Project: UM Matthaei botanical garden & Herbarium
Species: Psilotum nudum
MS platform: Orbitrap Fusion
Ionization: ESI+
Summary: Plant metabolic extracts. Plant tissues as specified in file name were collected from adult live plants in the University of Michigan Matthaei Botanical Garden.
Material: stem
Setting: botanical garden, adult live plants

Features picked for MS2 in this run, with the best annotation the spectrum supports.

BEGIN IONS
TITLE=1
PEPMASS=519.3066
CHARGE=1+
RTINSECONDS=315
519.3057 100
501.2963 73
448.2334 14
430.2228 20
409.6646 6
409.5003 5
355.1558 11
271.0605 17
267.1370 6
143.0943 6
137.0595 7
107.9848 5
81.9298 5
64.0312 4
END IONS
Level 4: C28H42N2O7 | [M+H]+.
Annotated peaks: 519.3057 = precursor; 501.2963 = C28H41N2O6+ (H2O lost); 448.2334 = C24H34NO7+ (C4H9N lost); 430.2228 = C24H32NO6+ (C4H11NO lost); 271.0605 = C15H11O5+; 267.1370 = C18H19O2+; 137.0595 = C8H9O2+

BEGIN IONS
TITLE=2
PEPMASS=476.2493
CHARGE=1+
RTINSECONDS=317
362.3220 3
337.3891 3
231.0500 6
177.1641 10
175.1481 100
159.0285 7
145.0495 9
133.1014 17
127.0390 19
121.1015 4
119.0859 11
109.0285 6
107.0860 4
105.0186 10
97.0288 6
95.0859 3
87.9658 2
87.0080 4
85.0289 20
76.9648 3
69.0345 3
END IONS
Likely formula C22H34O10 ([M+NH4]+, ion C22H38NO10+). Confidence 0.95.
Annotated peaks: 231.0500 = C9H11O7+; 177.1641 = C13H21+; 175.1481 = C13H19+; 159.0285 = C6H7O5+; 145.0495 = C6H9O4+; 133.1014 = C10H13+; 127.0390 = C6H7O3+; 119.0859 = C9H11+; 109.0285 = C6H5O2+; 107.0860 = C8H11+; 105.0186 = C3H5O4+; 97.0288 = C5H5O2+; 85.0289 = C4H5O2+

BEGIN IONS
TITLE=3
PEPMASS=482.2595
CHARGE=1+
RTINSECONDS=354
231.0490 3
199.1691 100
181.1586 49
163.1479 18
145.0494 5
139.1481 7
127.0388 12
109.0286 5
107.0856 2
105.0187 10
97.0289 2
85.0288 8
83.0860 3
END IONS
Likely formula C21H36O11 ([M+NH4]+, ion C21H40NO11+). Confidence 0.97.
Annotated peaks: 199.1691 = C12H23O2+; 181.1586 = C12H21O+; 163.1479 = C12H19+; 145.0494 = C6H9O4+; 139.1481 = C10H19+; 127.0388 = C6H7O3+; 109.0286 = C6H5O2+; 105.0187 = C3H5O4+; 85.0288 = C4H5O2+

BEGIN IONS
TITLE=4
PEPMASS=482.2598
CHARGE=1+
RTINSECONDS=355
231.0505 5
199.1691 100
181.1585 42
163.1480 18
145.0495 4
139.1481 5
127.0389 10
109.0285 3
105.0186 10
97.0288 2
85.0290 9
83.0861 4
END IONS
Likely formula C21H36O11 ([M+NH4]+, ion C21H40NO11+). Confidence 0.96.
Annotated peaks: 231.0505 = C9H11O7+; 199.1691 = C12H23O2+; 181.1585 = C12H21O+; 163.1480 = C12H19+; 145.0495 = C6H9O4+; 139.1481 = C10H19+; 127.0389 = C6H7O3+; 105.0186 = C3H5O4+; 85.0290 = C4H5O2+; 83.0861 = C6H11+

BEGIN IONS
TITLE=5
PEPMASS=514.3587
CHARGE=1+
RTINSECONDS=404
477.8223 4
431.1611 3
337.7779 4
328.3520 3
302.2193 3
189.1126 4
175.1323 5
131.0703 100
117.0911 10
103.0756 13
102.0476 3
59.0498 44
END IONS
Likely formula C24H48O10 ([M+NH4]+, ion C24H52NO10+). Confidence 0.98.
Candidates for C24H48O10 [M+NH4]+, with the chance of each: 0.16 CC(O)COC(C)COC(C)COC(C)COC(C)COC(C)COC(C)COC(C)C(=O)O (in silico); 0.08 CC(O)COC(C)COC(C)COC(C)C(=O)OC(C)COC(C)COC(C)COC(C)CO; 0.04 CC(O)COC(C)COC(C)COC(C)COC(C)COC(C)COC(C)COCCC(=O)O; 0.72 none of these
Annotated peaks: 189.1126 = C9H17O4+; 175.1323 = C9H19O3+; 131.0703 = C6H11O3+; 117.0911 = C6H13O2+; 103.0756 = C5H11O2+; 59.0498 = C3H7O+

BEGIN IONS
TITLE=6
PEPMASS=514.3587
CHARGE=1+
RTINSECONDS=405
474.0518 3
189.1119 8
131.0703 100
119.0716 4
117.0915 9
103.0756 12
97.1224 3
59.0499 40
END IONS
Likely formula C24H48O10 ([M+NH4]+, ion C24H52NO10+). Confidence 0.98.
Candidates for C24H48O10 [M+NH4]+, with the chance of each: 0.16 CC(O)COC(C)COC(C)COC(C)COC(C)COC(C)COC(C)COC(C)C(=O)O (in silico); 0.08 CC(O)COC(C)COC(C)COC(C)C(=O)OC(C)COC(C)COC(C)COC(C)CO; 0.04 CC(O)COC(C)COC(C)COC(C)COC(C)COC(C)COC(C)COCCC(=O)O; 0.72 none of these
Annotated peaks: 189.1119 = C9H17O4+; 131.0703 = C6H11O3+; 117.0915 = C6H13O2+; 103.0756 = C5H11O2+; 59.0499 = C3H7O+

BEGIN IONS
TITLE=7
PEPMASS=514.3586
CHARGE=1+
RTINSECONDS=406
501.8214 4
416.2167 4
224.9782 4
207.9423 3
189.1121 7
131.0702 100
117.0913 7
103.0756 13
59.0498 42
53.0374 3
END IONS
Likely formula C24H48O10 ([M+NH4]+, ion C24H52NO10+). Confidence 0.98.
Candidates for C24H48O10 [M+NH4]+, with the chance of each: 0.16 CC(O)COC(C)COC(C)COC(C)COC(C)COC(C)COC(C)COC(C)C(=O)O (in silico); 0.08 CC(O)COC(C)COC(C)COC(C)C(=O)OC(C)COC(C)COC(C)COC(C)CO; 0.04 CC(O)COC(C)COC(C)COC(C)COC(C)COC(C)COC(C)COCCC(=O)O; 0.72 none of these
Annotated peaks: 189.1121 = C9H17O4+; 131.0702 = C6H11O3+; 117.0913 = C6H13O2+; 103.0756 = C5H11O2+; 59.0498 = C3H7O+

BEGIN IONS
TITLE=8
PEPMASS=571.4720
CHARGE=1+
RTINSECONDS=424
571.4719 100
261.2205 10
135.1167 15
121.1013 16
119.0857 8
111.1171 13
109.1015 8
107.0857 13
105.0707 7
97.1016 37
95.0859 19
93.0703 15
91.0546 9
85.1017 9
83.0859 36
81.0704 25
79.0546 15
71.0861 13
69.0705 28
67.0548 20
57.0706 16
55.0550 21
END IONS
Ion formula C37H63O4+; adduct and structure open. Likely class: Glycerolipids. Confidence 0.99.
Annotated peaks: 571.4719 = precursor; 261.2205 = C18H29O+; 135.1167 = C10H15+; 121.1013 = C9H13+; 119.0857 = C9H11+; 111.1171 = C8H15+; 109.1015 = C8H13+; 107.0857 = C8H11+; 105.0707 = C8H9+; 97.1016 = C7H13+; 95.0859 = C7H11+; 93.0703 = C7H9+; 91.0546 = C7H7+; 85.1017 = C6H13+; 83.0859 = C6H11+; 81.0704 = C6H9+; 79.0546 = C6H7+; 71.0861 = C5H11+; 69.0705 = C5H9+; 67.0548 = C5H7+; 57.0706 = C4H9+; 55.0550 = C4H7+

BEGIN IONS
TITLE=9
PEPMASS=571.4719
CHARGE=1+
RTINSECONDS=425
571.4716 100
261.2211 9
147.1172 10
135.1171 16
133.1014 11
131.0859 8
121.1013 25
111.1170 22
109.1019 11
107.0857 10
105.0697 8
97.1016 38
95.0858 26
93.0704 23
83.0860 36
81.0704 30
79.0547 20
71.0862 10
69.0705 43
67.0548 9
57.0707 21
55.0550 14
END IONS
Ion formula C37H63O4+; adduct and structure open. Likely class: Glycerolipids. Confidence 0.99.
Annotated peaks: 571.4716 = precursor; 261.2211 = C18H29O+; 147.1172 = C11H15+; 135.1171 = C10H15+; 133.1014 = C10H13+; 131.0859 = C10H11+; 121.1013 = C9H13+; 111.1170 = C8H15+; 109.1019 = C8H13+; 107.0857 = C8H11+; 105.0697 = C8H9+; 97.1016 = C7H13+; 95.0858 = C7H11+; 93.0704 = C7H9+; 83.0860 = C6H11+; 81.0704 = C6H9+; 79.0547 = C6H7+; 71.0862 = C5H11+; 69.0705 = C5H9+; 67.0548 = C5H7+; 57.0707 = C4H9+; 55.0550 = C4H7+

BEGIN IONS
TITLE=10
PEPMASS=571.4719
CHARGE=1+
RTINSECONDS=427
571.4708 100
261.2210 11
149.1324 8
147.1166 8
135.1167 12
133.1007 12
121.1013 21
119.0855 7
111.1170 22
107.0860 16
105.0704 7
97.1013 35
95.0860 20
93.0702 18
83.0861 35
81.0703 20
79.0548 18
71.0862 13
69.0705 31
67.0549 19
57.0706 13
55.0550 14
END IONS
Ion formula C37H63O4+; adduct and structure open. Likely class: Glycerolipids. Confidence 0.99.
Annotated peaks: 571.4708 = precursor; 261.2210 = C18H29O+; 149.1324 = C11H17+; 147.1166 = C11H15+; 135.1167 = C10H15+; 133.1007 = C10H13+; 121.1013 = C9H13+; 119.0855 = C9H11+; 111.1170 = C8H15+; 107.0860 = C8H11+; 105.0704 = C8H9+; 97.1013 = C7H13+; 95.0860 = C7H11+; 93.0702 = C7H9+; 83.0861 = C6H11+; 81.0703 = C6H9+; 79.0548 = C6H7+; 71.0862 = C5H11+; 69.0705 = C5H9+; 67.0549 = C5H7+; 57.0706 = C4H9+; 55.0550 = C4H7+

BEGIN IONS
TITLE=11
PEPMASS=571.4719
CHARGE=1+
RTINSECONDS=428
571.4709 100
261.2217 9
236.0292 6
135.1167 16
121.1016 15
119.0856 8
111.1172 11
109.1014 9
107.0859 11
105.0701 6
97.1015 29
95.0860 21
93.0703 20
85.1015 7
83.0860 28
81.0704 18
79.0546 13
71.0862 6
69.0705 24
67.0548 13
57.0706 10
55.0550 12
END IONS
Ion formula C37H63O4+; adduct and structure open. Likely class: Glycerolipids. Confidence 0.99.
Annotated peaks: 571.4709 = precursor; 261.2217 = C18H29O+; 135.1167 = C10H15+; 121.1016 = C9H13+; 119.0856 = C9H11+; 111.1172 = C8H15+; 109.1014 = C8H13+; 107.0859 = C8H11+; 105.0701 = C8H9+; 97.1015 = C7H13+; 95.0860 = C7H11+; 93.0703 = C7H9+; 85.1015 = C6H13+; 83.0860 = C6H11+; 81.0704 = C6H9+; 79.0546 = C6H7+; 71.0862 = C5H11+; 69.0705 = C5H9+; 67.0548 = C5H7+; 57.0706 = C4H9+; 55.0550 = C4H7+

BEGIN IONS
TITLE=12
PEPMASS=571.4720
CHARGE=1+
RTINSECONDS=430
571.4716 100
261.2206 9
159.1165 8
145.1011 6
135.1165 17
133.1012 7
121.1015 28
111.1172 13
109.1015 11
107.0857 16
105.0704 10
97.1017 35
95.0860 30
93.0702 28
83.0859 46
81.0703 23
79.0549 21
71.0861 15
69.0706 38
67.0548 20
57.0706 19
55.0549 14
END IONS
Ion formula C37H63O4+; adduct and structure open. Likely class: Glycerolipids. Confidence 0.99.
Annotated peaks: 571.4716 = precursor; 261.2206 = C18H29O+; 159.1165 = C12H15+; 145.1011 = C11H13+; 135.1165 = C10H15+; 133.1012 = C10H13+; 121.1015 = C9H13+; 111.1172 = C8H15+; 109.1015 = C8H13+; 107.0857 = C8H11+; 105.0704 = C8H9+; 97.1017 = C7H13+; 95.0860 = C7H11+; 93.0702 = C7H9+; 83.0859 = C6H11+; 81.0703 = C6H9+; 79.0549 = C6H7+; 71.0861 = C5H11+; 69.0706 = C5H9+; 67.0548 = C5H7+; 57.0706 = C4H9+; 55.0549 = C4H7+

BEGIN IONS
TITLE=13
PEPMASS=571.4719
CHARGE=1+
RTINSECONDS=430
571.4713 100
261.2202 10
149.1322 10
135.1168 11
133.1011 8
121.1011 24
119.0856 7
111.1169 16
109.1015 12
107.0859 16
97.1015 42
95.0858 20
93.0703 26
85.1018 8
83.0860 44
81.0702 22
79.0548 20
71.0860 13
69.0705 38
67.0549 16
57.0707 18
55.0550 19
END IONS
Ion formula C37H63O4+; adduct and structure open. Likely class: Glycerolipids. Confidence 0.99.
Annotated peaks: 571.4713 = precursor; 261.2202 = C18H29O+; 149.1322 = C11H17+; 135.1168 = C10H15+; 133.1011 = C10H13+; 121.1011 = C9H13+; 119.0856 = C9H11+; 111.1169 = C8H15+; 109.1015 = C8H13+; 107.0859 = C8H11+; 97.1015 = C7H13+; 95.0858 = C7H11+; 93.0703 = C7H9+; 85.1018 = C6H13+; 83.0860 = C6H11+; 81.0702 = C6H9+; 79.0548 = C6H7+; 71.0860 = C5H11+; 69.0705 = C5H9+; 67.0549 = C5H7+; 57.0707 = C4H9+; 55.0550 = C4H7+

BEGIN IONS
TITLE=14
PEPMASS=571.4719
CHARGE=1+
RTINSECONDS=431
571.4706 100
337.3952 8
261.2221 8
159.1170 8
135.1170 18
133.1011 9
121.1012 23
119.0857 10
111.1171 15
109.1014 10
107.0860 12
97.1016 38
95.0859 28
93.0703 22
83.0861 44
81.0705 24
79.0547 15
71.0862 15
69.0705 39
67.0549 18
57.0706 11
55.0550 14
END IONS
Ion formula C37H63O4+; adduct and structure open. Likely class: Glycerolipids. Confidence 0.99.
Annotated peaks: 571.4706 = precursor; 261.2221 = C18H29O+; 159.1170 = C12H15+; 135.1170 = C10H15+; 133.1011 = C10H13+; 121.1012 = C9H13+; 119.0857 = C9H11+; 111.1171 = C8H15+; 109.1014 = C8H13+; 107.0860 = C8H11+; 97.1016 = C7H13+; 95.0859 = C7H11+; 93.0703 = C7H9+; 83.0861 = C6H11+; 81.0705 = C6H9+; 79.0547 = C6H7+; 71.0862 = C5H11+; 69.0705 = C5H9+; 67.0549 = C5H7+; 57.0706 = C4H9+; 55.0550 = C4H7+

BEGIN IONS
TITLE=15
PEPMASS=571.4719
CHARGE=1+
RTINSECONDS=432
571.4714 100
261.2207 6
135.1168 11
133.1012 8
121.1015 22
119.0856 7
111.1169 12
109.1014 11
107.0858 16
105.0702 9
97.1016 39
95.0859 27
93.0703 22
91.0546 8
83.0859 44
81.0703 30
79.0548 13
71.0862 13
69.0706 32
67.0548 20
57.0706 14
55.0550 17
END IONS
Ion formula C37H63O4+; adduct and structure open. Likely class: Glycerolipids. Confidence 0.99.
Annotated peaks: 571.4714 = precursor; 261.2207 = C18H29O+; 135.1168 = C10H15+; 133.1012 = C10H13+; 121.1015 = C9H13+; 119.0856 = C9H11+; 111.1169 = C8H15+; 109.1014 = C8H13+; 107.0858 = C8H11+; 105.0702 = C8H9+; 97.1016 = C7H13+; 95.0859 = C7H11+; 93.0703 = C7H9+; 91.0546 = C7H7+; 83.0859 = C6H11+; 81.0703 = C6H9+; 79.0548 = C6H7+; 71.0862 = C5H11+; 69.0706 = C5H9+; 67.0548 = C5H7+; 57.0706 = C4H9+; 55.0550 = C4H7+

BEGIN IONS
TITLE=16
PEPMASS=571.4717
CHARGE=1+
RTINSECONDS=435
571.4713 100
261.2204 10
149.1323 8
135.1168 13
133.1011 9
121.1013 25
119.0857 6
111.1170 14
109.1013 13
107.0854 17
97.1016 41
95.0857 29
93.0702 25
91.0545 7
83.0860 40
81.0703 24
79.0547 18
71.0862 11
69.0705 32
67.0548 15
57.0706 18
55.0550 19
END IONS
Ion formula C37H63O4+; adduct and structure open. Likely class: Glycerolipids. Confidence 0.99.
Annotated peaks: 571.4713 = precursor; 261.2204 = C18H29O+; 149.1323 = C11H17+; 135.1168 = C10H15+; 133.1011 = C10H13+; 121.1013 = C9H13+; 119.0857 = C9H11+; 111.1170 = C8H15+; 109.1013 = C8H13+; 107.0854 = C8H11+; 97.1016 = C7H13+; 95.0857 = C7H11+; 93.0702 = C7H9+; 91.0545 = C7H7+; 83.0860 = C6H11+; 81.0703 = C6H9+; 79.0547 = C6H7+; 71.0862 = C5H11+; 69.0705 = C5H9+; 67.0548 = C5H7+; 57.0706 = C4H9+; 55.0550 = C4H7+

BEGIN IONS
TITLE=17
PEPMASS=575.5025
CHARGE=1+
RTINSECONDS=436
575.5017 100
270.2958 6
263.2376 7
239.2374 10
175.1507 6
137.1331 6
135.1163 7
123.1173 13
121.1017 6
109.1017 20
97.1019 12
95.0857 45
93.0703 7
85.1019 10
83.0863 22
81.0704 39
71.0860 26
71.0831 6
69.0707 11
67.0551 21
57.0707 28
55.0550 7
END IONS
Ion formula C37H67O4+; adduct and structure open. Likely class: Glycerolipids. Confidence 1.00.
Annotated peaks: 575.5017 = precursor; 263.2376 = C18H31O+; 239.2374 = C16H31O+; 137.1331 = C10H17+; 135.1163 = C10H15+; 123.1173 = C9H15+; 121.1017 = C9H13+; 109.1017 = C8H13+; 97.1019 = C7H13+; 95.0857 = C7H11+; 93.0703 = C7H9+; 85.1019 = C6H13+; 83.0863 = C6H11+; 81.0704 = C6H9+; 71.0860 = C5H11+; 69.0707 = C5H9+; 67.0551 = C5H7+; 57.0707 = C4H9+; 55.0550 = C4H7+

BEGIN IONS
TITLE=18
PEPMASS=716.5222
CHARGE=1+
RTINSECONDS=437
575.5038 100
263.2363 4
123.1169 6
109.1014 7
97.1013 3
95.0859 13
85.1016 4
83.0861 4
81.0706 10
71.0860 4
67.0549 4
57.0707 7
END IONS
Level 3: PE 34:2 | C39H74NO8P | [M+H]+.
Annotated peaks: 575.5038 = C37H67O4+; 263.2363 = C18H31O+; 123.1169 = C9H15+; 109.1014 = C8H13+; 95.0859 = C7H11+; 83.0861 = C6H11+; 81.0706 = C6H9+; 67.0549 = C5H7+; 57.0707 = C4H9+

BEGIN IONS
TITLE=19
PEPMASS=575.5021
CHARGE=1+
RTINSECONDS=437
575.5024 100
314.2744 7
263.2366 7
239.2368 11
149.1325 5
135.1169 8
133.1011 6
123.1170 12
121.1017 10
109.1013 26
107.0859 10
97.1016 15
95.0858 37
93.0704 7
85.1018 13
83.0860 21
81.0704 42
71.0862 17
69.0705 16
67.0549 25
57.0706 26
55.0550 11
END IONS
Ion formula C37H67O4+; adduct and structure open. Likely class: Glycerolipids. Confidence 1.00.
Annotated peaks: 575.5024 = precursor; 263.2366 = C18H31O+; 239.2368 = C16H31O+; 149.1325 = C11H17+; 135.1169 = C10H15+; 133.1011 = C10H13+; 123.1170 = C9H15+; 121.1017 = C9H13+; 109.1013 = C8H13+; 107.0859 = C8H11+; 97.1016 = C7H13+; 95.0858 = C7H11+; 93.0704 = C7H9+; 85.1018 = C6H13+; 83.0860 = C6H11+; 81.0704 = C6H9+; 71.0862 = C5H11+; 69.0705 = C5H9+; 67.0549 = C5H7+; 57.0706 = C4H9+; 55.0550 = C4H7+

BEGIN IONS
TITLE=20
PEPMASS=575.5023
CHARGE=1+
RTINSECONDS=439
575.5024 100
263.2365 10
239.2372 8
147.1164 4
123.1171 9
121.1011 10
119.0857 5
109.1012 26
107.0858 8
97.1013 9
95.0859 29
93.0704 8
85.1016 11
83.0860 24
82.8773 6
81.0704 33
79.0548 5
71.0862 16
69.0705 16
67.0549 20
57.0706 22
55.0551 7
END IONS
Ion formula C37H67O4+; adduct and structure open. Confidence 0.99.
Annotated peaks: 575.5024 = precursor; 263.2365 = C18H31O+; 239.2372 = C16H31O+; 147.1164 = C11H15+; 123.1171 = C9H15+; 121.1011 = C9H13+; 119.0857 = C9H11+; 109.1012 = C8H13+; 107.0858 = C8H11+; 97.1013 = C7H13+; 95.0859 = C7H11+; 93.0704 = C7H9+; 85.1016 = C6H13+; 83.0860 = C6H11+; 81.0704 = C6H9+; 79.0548 = C6H7+; 71.0862 = C5H11+; 69.0705 = C5H9+; 67.0549 = C5H7+; 57.0706 = C4H9+; 55.0551 = C4H7+

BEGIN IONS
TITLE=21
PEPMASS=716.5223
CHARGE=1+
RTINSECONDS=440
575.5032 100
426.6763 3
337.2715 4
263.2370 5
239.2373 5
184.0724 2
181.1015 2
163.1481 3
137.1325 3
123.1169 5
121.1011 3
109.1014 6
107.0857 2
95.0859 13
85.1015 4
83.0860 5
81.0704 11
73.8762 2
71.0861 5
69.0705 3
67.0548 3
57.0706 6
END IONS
Level 3: PE 34:2 | C39H74NO8P | [M+H]+.
Annotated peaks: 575.5032 = C37H67O4+; 263.2370 = C18H31O+; 239.2373 = C16H31O+; 123.1169 = C9H15+; 109.1014 = C8H13+; 95.0859 = C7H11+; 83.0860 = C6H11+; 81.0704 = C6H9+; 71.0861 = C5H11+; 57.0706 = C4H9+

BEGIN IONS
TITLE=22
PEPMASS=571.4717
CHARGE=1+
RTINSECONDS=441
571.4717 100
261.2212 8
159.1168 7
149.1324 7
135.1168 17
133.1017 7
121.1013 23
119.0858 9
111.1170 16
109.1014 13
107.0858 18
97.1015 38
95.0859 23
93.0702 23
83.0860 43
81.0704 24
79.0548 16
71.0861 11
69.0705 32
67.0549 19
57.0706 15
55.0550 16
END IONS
Ion formula C37H63O4+; adduct and structure open. Likely class: Glycerolipids. Confidence 0.99.
Annotated peaks: 571.4717 = precursor; 261.2212 = C18H29O+; 159.1168 = C12H15+; 149.1324 = C11H17+; 135.1168 = C10H15+; 133.1017 = C10H13+; 121.1013 = C9H13+; 119.0858 = C9H11+; 111.1170 = C8H15+; 109.1014 = C8H13+; 107.0858 = C8H11+; 97.1015 = C7H13+; 95.0859 = C7H11+; 93.0702 = C7H9+; 83.0860 = C6H11+; 81.0704 = C6H9+; 79.0548 = C6H7+; 71.0861 = C5H11+; 69.0705 = C5H9+; 67.0549 = C5H7+; 57.0706 = C4H9+; 55.0550 = C4H7+

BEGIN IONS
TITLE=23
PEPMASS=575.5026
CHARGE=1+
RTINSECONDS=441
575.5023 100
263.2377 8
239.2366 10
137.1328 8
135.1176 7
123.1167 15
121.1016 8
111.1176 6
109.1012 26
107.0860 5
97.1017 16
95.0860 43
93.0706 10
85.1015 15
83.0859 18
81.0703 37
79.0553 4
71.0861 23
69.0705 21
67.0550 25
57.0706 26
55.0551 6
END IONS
Ion formula C37H67O4+; adduct and structure open. Likely class: Glycerolipids. Confidence 1.00.
Annotated peaks: 575.5023 = precursor; 263.2377 = C18H31O+; 239.2366 = C16H31O+; 137.1328 = C10H17+; 135.1176 = C10H15+; 123.1167 = C9H15+; 121.1016 = C9H13+; 111.1176 = C8H15+; 109.1012 = C8H13+; 107.0860 = C8H11+; 97.1017 = C7H13+; 95.0860 = C7H11+; 93.0706 = C7H9+; 85.1015 = C6H13+; 83.0859 = C6H11+; 81.0703 = C6H9+; 79.0553 = C6H7+; 71.0861 = C5H11+; 69.0705 = C5H9+; 67.0550 = C5H7+; 57.0706 = C4H9+; 55.0551 = C4H7+

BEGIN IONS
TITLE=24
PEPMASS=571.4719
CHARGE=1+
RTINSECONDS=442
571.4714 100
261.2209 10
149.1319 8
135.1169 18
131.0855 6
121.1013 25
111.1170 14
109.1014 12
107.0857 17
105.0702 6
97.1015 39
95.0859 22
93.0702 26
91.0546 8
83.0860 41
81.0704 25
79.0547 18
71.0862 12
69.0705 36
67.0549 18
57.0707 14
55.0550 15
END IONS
Ion formula C37H63O4+; adduct and structure open. Likely class: Glycerolipids. Confidence 0.99.
Annotated peaks: 571.4714 = precursor; 261.2209 = C18H29O+; 149.1319 = C11H17+; 135.1169 = C10H15+; 131.0855 = C10H11+; 121.1013 = C9H13+; 111.1170 = C8H15+; 109.1014 = C8H13+; 107.0857 = C8H11+; 105.0702 = C8H9+; 97.1015 = C7H13+; 95.0859 = C7H11+; 93.0702 = C7H9+; 91.0546 = C7H7+; 83.0860 = C6H11+; 81.0704 = C6H9+; 79.0547 = C6H7+; 71.0862 = C5H11+; 69.0705 = C5H9+; 67.0549 = C5H7+; 57.0707 = C4H9+; 55.0550 = C4H7+

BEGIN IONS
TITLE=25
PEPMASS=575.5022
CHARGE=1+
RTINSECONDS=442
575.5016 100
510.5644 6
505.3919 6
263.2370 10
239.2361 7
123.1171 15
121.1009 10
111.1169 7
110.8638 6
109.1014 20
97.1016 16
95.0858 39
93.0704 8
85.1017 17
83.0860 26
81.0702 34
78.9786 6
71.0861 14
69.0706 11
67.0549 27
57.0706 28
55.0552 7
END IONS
Ion formula C37H67O4+; adduct and structure open. Likely class: Glycerolipids. Confidence 1.00.
Annotated peaks: 575.5016 = precursor; 263.2370 = C18H31O+; 239.2361 = C16H31O+; 123.1171 = C9H15+; 121.1009 = C9H13+; 111.1169 = C8H15+; 109.1014 = C8H13+; 97.1016 = C7H13+; 95.0858 = C7H11+; 93.0704 = C7H9+; 85.1017 = C6H13+; 83.0860 = C6H11+; 81.0702 = C6H9+; 71.0861 = C5H11+; 69.0706 = C5H9+; 67.0549 = C5H7+; 57.0706 = C4H9+; 55.0552 = C4H7+
